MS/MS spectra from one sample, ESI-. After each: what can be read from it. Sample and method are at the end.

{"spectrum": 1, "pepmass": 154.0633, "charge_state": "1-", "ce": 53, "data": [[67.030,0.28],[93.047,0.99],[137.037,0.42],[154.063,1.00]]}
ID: Ion formula C6H8N3O2-; adduct and structure open. Retention 16.7 min.
Peak assignments: 67.030 C3H3N2-; 93.047 C5H5N2-; 137.037 C6H5N2O2-; 154.063 C6H8N3O2- (precursor)

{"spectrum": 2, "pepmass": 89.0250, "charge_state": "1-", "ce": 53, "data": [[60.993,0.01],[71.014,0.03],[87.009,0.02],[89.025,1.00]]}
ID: C3H5O3-; most likely C3H6O3 as [M-H]-. No structure assigned. Retention 27.5 min.
Peak assignments: 60.993 CHO3-; 71.014 C3H3O2-; 89.025 C3H5O3- (precursor)
Ranked candidates for C3H6O3 [M-H]-: Lactic acid, CC(O)C(=O)O (0.07); Dihydroxyacetone, O=C(CO)CO (0.07); Glyceraldehyde, O=CC(O)CO (0.05); 3,3-dihydroxypropanal, O=CCC(O)O (0.04); prop-2-ene-1,1,2-triol, C=C(O)C(O)O (0.04); not listed (0.73)

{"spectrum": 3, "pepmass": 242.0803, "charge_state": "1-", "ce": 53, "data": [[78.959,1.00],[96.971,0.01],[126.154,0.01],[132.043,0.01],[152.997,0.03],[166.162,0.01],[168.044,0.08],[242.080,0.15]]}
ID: C7H17NO6P-; most likely C7H18NO6P as [M-H]-. No structure assigned. Retention 14.2 min.
Peak assignments: 78.959 O3P-; 168.044 C4H11NO4P-; 242.080 C7H17NO6P- (precursor)
Ranked candidates for C7H18NO6P [M-H]-: CN(C)CCOP(=O)(O)OCC(O)CO (0.30); not listed (0.70)

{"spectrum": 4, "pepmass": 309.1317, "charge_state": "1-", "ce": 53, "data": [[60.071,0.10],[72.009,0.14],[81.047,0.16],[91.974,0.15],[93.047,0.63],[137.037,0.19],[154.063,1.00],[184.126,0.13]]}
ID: Ion formula C12H17N6O4-; adduct and structure open. This ion alone may not settle the call. Retention 16.1 min.
Peak assignments: 72.009 C2H2NO2-; 93.047 C5H5N2-; 137.037 C6H5N2O2-; 154.063 C6H8N3O2-

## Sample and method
Organism or sample type: Rattus norvegicus
Acquired on: Thermo Q Exactive Orbitrap
Health: chronic social isolation (depression model)
Time: 3 weeks treatment
Treatment: vehicle (saline)
Material: serum
Sample: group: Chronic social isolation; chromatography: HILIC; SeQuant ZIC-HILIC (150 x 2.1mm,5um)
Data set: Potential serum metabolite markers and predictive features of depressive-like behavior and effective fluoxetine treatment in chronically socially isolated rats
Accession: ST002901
